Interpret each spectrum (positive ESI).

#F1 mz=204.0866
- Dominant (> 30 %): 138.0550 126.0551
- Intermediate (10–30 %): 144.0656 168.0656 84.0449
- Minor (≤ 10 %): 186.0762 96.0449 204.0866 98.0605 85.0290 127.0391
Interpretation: The ion is C8H14NO5+. Likely class: Organooxygen compounds. (p = 1.00). Retention 498 s. Collision energy 35.
Assigned peaks: 204.0866 precursor | 186.0762 C8H12NO4+ (H2O lost) | 168.0656 C8H10NO3+ (2 H2O lost) | 144.0656 C6H10NO3+ (C2H4O2 lost) | 138.0550 C7H8NO2+ (CH6O3 lost) | 126.0551 C6H8NO2+ (C2H6O3 lost) | 98.0605 C5H8NO+ (C3H6O4 lost) | 96.0449 C5H6NO+ (C3H8O4 lost) | 85.0290 C4H5O2+ (C4H9NO3 lost) | 84.0449 C4H6NO+ (C4H8O4 lost)

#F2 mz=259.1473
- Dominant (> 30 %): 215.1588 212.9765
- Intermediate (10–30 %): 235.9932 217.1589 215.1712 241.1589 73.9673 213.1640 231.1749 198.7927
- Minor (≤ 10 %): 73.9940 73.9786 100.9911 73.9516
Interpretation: Unassigned. Retention 499 s. Collision energy 35.

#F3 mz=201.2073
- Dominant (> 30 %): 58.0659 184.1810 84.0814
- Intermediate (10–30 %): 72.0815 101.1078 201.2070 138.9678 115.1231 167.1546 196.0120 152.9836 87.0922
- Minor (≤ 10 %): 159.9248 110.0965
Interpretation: C10H25N4+; most likely C10H24N4 as [M+H]+. No structure assigned. Likely class: Organonitrogen compounds. (p = 0.97). Retention 499 s. Collision energy 35.
Assigned peaks: 201.2070 precursor | 184.1810 C10H22N3+ (NH3 lost) | 115.1231 C6H15N2+ (C4H10N2 lost) | 110.0965 C7H12N+ (C3H13N3 lost) | 101.1078 C5H13N2+ (C5H12N2 lost) | 87.0922 C4H11N2+ (C6H14N2 lost) | 84.0814 C5H10N+ (C5H15N3 lost) | 72.0815 C4H10N+ (C6H15N3 lost) | 58.0659 C3H8N+ (C7H17N3 lost)
Possible structures for C10H24N4 [M+H]+ (probability): Cyclam, C1CNCCNCCCNCCNC1: 30% | 3-[4-(3-aminopropyl)piperazin-1-yl]propan-1-amine, NCCCN1CCN(CCCN)CC1: 12% | other: 58%

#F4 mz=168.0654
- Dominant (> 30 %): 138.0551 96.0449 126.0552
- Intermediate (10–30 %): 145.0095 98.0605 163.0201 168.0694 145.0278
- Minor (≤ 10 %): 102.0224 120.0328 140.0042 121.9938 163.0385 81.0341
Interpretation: The ion is C8H10NO3+. May be an in-source fragment. (p = 1.00). Retention 501 s. Collision energy 35.
Assigned peaks: 138.0551 C7H8NO2+ (CH2O lost) | 126.0552 C6H8NO2+ (C2H2O lost) | 98.0605 C5H8NO+ (C3H2O2 lost) | 96.0449 C5H6NO+ (C3H4O2 lost)

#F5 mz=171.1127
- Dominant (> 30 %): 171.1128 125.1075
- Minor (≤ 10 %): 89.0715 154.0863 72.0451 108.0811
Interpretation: C8H15N2O2+; most likely C8H14N2O2 as [M+H]+. No structure assigned. Likely class: Carboxylic acids and derivatives. (p = 0.85). Retention 502 s. Collision energy 35.
Assigned peaks: 171.1128 precursor | 154.0863 C8H12NO2+ (NH3 lost) | 125.1075 C7H13N2+ (CH2O2 lost) | 89.0715 C3H9N2O+ (C5H6O lost) | 72.0451 C3H6NO+ (C5H9NO lost)

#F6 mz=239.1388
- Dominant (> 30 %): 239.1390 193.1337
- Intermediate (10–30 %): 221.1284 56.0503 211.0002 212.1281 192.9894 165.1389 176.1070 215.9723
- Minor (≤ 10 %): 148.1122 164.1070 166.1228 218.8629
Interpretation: The ion is C12H19N2O3+. (p = 0.97). Retention 502 s. Collision energy 35.
Assigned peaks: 239.1390 precursor | 221.1284 C12H17N2O2+ (H2O lost) | 212.1281 C11H18NO3+ (HCN lost) | 193.1337 C11H17N2O+ (CH2O2 lost) | 176.1070 C11H14NO+ (CH5NO2 lost) | 166.1228 C10H16NO+ (C2H3NO2 lost) | 165.1389 C10H17N2+ (C2H2O3 lost) | 164.1070 C10H14NO+ (C2H5NO2 lost) | 148.1122 C10H14N+ (C2H5NO3 lost) | 56.0503 C3H6N+ (C9H13NO3 lost)

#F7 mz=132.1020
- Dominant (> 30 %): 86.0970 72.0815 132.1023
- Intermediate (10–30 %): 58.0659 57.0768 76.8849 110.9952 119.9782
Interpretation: C6H14NO2+; most likely C6H13NO2 as [M+H]+. No structure assigned. Likely class: Carboxylic acids and derivatives. (p = 0.94). Retention 503 s. Collision energy 35.
Assigned peaks: 132.1023 precursor | 86.0970 C5H12N+ (CH2O2 lost) | 72.0815 C4H10N+ (C2H4O2 lost) | 58.0659 C3H8N+ (C3H6O2 lost)
Possible structures for C6H13NO2 [M+H]+ (probability): Isoleucine, CCC(C)C(N)C(=O)O: 12% | N-Me-Nva-OH.HCl, CCCC(NC)C(=O)O: 3% | other: 85%

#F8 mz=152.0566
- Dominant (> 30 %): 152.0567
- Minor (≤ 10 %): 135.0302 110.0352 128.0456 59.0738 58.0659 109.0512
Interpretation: The ion is C5H6N5O+. Likely class: Imidazopyrimidines. (p = 1.00). Retention 503 s. Collision energy 35.
Assigned peaks: 152.0567 precursor | 135.0302 C5H3N4O+ (NH3 lost) | 110.0352 C4H4N3O+ (CH2N2 lost) | 109.0512 C4H5N4+ (HNCO lost)

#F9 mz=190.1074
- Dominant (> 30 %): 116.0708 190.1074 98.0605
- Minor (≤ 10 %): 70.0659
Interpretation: The ion is C8H16NO4+. Likely class: Carboxylic acids and derivatives. (p = 1.00). Retention 503 s. Collision energy 35.
Assigned peaks: 190.1074 precursor | 116.0708 C5H10NO2+ (C3H6O2 lost) | 98.0605 C5H8NO+ (C3H8O3 lost)

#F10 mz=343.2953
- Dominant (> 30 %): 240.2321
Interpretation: C19H39N2O3, seen as [M]+. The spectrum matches Lauramidopropyl betaine, CCCCCCCCCCCC(=O)NCCC[N+](C)(C)CC(=O)O (MSI level 2). Chain, branch and double-bond positions are not determined. (Carboxylic acids and derivatives). Retention 507 s. Collision energy 35.
Assigned peaks: 240.2321 C15H30NO+ (C4H9NO2 lost)

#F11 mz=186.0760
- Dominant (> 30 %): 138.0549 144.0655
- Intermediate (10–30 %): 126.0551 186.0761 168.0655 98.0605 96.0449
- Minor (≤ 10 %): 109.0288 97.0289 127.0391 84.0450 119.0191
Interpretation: The ion is C8H12NO4+. Likely class: Organooxygen compounds. (p = 1.00). Retention 507 s. Collision energy 35.
Assigned peaks: 186.0761 precursor | 168.0655 C8H10NO3+ (H2O lost) | 144.0655 C6H10NO3+ (C2H2O lost) | 138.0549 C7H8NO2+ (CH4O2 lost) | 127.0391 C6H7O3+ (C2H5NO lost) | 126.0551 C6H8NO2+ (C2H4O2 lost) | 109.0288 C6H5O2+ (C2H7NO2 lost) | 98.0605 C5H8NO+ (C3H4O3 lost) | 97.0289 C5H5O2+ (C3H7NO2 lost) | 96.0449 C5H6NO+ (C3H6O3 lost)

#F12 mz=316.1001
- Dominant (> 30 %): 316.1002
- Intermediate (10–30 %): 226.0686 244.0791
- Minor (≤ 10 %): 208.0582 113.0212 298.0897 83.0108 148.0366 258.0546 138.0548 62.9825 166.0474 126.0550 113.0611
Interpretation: N-Acetylmuramic Acid, C11H19NO8, [M+Na]+, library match (level 2). SMILES CC(O)=NC1C(O)OC(CO)C(O)C1OC(C)C(=O)O. (Organooxygen compounds). Retention 508 s. Collision energy 35.
Assigned peaks: 316.1002 precursor | 298.0897 C11H17NNaO7+ (H2O lost) | 244.0791 C8H15NNaO6+ (C3H4O2 lost) | 226.0686 C8H13NNaO5+ (C3H6O3 lost) | 208.0582 C8H11NNaO4+ (C3H8O4 lost) | 166.0474 C6H9NNaO3+ (C5H10O5 lost) | 148.0366 C6H7NNaO2+ (C5H12O6 lost) | 138.0548 C7H8NO2+ (C4H11NaO6 lost) | 126.0550 C6H8NO2+ (C5H11NaO6 lost) | 113.0212 C3H6NaO3+ | 83.0108 C2H4NaO2+

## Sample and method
Acquired on: Q Exactive
Sample: method: HILIC positive mode DDA; material: standard mix of compounds in water; run type: standard; sample source: Standards; chromatography: HILIC; SeQuant ZIC- pHILIC (150 x 2.1mm,5um)
Study: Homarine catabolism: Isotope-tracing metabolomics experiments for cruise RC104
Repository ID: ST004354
